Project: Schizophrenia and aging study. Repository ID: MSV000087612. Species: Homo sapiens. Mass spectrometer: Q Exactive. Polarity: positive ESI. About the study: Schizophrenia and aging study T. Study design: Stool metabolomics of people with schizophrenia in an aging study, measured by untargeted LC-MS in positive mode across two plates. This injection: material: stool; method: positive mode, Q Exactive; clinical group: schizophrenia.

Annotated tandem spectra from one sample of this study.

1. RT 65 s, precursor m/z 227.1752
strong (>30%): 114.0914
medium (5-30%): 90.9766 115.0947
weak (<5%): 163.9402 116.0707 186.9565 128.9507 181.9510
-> Ion formula C12H23N2O2+; adduct and structure open.
Peaks:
- 114.0914 C6H12NO+ (C6H11NO lost)

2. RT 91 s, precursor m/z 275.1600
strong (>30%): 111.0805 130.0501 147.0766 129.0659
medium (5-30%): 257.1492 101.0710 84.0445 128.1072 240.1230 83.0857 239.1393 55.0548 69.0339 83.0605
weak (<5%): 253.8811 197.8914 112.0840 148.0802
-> Ion C12H23N2O5+, likely [M+H]+ of C12H22N2O5; structure open. Likely class: Carboxylic acids and derivatives.
Candidates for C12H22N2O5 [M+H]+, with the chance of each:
- N(2)-(3-hydroxy-3-methylhexanoyl)-glutamine, CCCC(C)(O)CC(=O)NC(CCC(N)=O)C(=O)O, p=30%
- 5-amino-2-(3-hydroxyheptanoylamino)-5-oxopentanoic acid, CCCCC(O)CC(=O)NC(CCC(N)=O)C(=O)O (in silico), p=3%
- other, p=67%
Peaks:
- 55.0548 C4H7+
- 69.0339 C4H5O+
- 83.0605 C4H7N2+ (C8H16O5 lost)
- 83.0857 C6H11+ (C6H12N2O5 lost)
- 84.0445 C4H6NO+ (C8H17NO4 lost)
- 101.0710 C4H9N2O+ (C8H14O4 lost)
- 111.0805 C7H11O+ (C5H12N2O4 lost)
- 128.1072 C7H14NO+ (C5H9NO4 lost)
- 129.0659 C5H9N2O2+ (C7H14O3 lost)
- 130.0501 C5H8NO3+ (C7H15NO2 lost)
- 147.0766 C5H11N2O3+ (C7H12O2 lost)
- 239.1393 C12H19N2O3+ (2 H2O lost)
- 240.1230 C12H18NO4+ (H2O + NH3 lost)
- 257.1492 C12H21N2O4+ (H2O lost)

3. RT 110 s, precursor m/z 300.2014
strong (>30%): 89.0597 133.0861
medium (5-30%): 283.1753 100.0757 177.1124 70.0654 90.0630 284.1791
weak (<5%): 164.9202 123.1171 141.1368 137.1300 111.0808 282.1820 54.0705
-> Ion formula C12H30NO7+; adduct and structure open.
Peaks:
- 89.0597 C4H9O2+
- 111.0808 C7H11O+ (C5H19NO6 lost)
- 123.1171 C9H15+ (C3H15NO7 lost)
- 133.0861 C6H13O3+ (C6H17NO4 lost)
- 283.1753 C12H27O7+ (NH3 lost)

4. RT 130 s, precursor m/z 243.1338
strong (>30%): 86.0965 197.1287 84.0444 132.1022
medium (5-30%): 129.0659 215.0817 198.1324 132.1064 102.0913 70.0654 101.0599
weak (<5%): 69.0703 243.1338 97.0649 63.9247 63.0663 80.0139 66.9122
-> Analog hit: Pyroglutamylvaline | CC(C)C(NC(=O)C1CCC(=O)N1)C(=O)O | [M+H]+ | delta +14.0157 | +CH2. So [M+H]+ of C11H18N2O4. The formula is firmer than the structure.
Peaks:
- 69.0703 C5H9+ (C6H10N2O4 lost)
- 70.0654 C4H8N+ (C7H11NO4 lost)
- 84.0444 C4H6NO+ (C7H13NO3 lost)
- 86.0965 C5H12N+ (C6H7NO4 lost)
- 129.0659 C5H9N2O2+ (C6H10O2 lost)
- 132.1022 C6H14NO2+ (C5H5NO2 lost)
- 197.1287 C10H17N2O2+ (CH2O2 lost)
- 243.1338 precursor

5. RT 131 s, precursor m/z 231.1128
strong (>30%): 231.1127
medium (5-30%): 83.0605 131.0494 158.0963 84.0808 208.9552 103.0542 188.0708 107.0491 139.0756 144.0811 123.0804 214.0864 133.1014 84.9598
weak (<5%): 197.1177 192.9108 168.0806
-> Ion C13H15N2O2+, likely [M+H]+ of C13H14N2O2; structure open.
Candidates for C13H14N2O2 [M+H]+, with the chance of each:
- 2-(2-methylimidazol-1-yl)-3-phenylpropanoic acid, Cc1nccn1C(Cc1ccccc1)C(=O)O, p=7%
- Tetrahydroharman-3-carboxylic acid, CC1NC(C(=O)O)Cc2c1[nH]c1ccccc21, p=3%
- 3-phenyl-2-(1H-pyrrol-2-ylamino)propanoic acid, O=C(O)C(Cc1ccccc1)Nc1ccc[nH]1, p=3%
- other, p=87%
Peaks:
- 83.0605 C4H7N2+ (C9H8O2 lost)
- 84.0808 C5H10N+ (C8H5NO2 lost)
- 103.0542 C8H7+ (C5H8N2O2 lost)
- 107.0491 C7H7O+ (C6H8N2O lost)
- 123.0804 C8H11O+ (C5H4N2O lost)
- 131.0494 C9H7O+ (C4H8N2O lost)
- 133.1014 C10H13+ (C3H2N2O2 lost)
- 139.0756 C8H11O2+ (C5H4N2 lost)
- 144.0811 C10H10N+ (C3H5NO2 lost)
- 158.0963 C11H12N+ (C2H3NO2 lost)
- 168.0806 C12H10N+ (CH5NO2 lost)
- 188.0708 C11H10NO2+ (C2H5N lost)
- 214.0864 C13H12NO2+ (NH3 lost)
- 231.1127 precursor

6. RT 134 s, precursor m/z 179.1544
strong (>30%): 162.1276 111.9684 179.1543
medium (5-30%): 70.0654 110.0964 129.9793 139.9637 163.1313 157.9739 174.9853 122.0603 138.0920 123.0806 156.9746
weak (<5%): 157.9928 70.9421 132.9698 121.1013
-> Ion formula C11H19N2+; adduct and structure open.
Peaks:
- 70.0654 C4H8N+ (C7H11N lost)
- 110.0964 C7H12N+ (C4H7N lost)
- 121.1013 C9H13+ (C2H6N2 lost)
- 162.1276 C11H16N+ (NH3 lost)
- 179.1543 precursor

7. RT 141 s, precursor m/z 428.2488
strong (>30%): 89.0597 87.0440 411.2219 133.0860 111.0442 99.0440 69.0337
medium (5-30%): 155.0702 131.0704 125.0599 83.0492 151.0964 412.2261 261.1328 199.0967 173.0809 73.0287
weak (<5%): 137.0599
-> Ion C18H38NO10+, likely [M+NH4]+ of C18H34O10; structure open.
Candidates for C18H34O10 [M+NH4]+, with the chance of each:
- OCCOCCOCCOC1COC2C(OCCOCCOCCO)COC12 (in silico), p=15%
- other, p=85%
Peaks:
- 69.0337 C4H5O+
- 73.0287 C3H5O2+
- 83.0492 C5H7O+
- 87.0440 C4H7O2+
- 89.0597 C4H9O2+
- 99.0440 C5H7O2+
- 111.0442 C6H7O2+
- 125.0599 C7H9O2+
- 131.0704 C6H11O3+
- 133.0860 C6H13O3+
- 137.0599 C8H9O2+
- 151.0964 C6H15O4+
- 155.0702 C8H11O3+
- 173.0809 C8H13O4+
- 199.0967 C10H15O4+
- 411.2219 C18H35O10+ (NH3 lost)

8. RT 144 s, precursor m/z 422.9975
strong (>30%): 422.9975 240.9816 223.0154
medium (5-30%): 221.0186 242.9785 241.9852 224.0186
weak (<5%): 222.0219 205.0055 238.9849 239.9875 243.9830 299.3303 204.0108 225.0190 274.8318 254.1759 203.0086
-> Unknown.
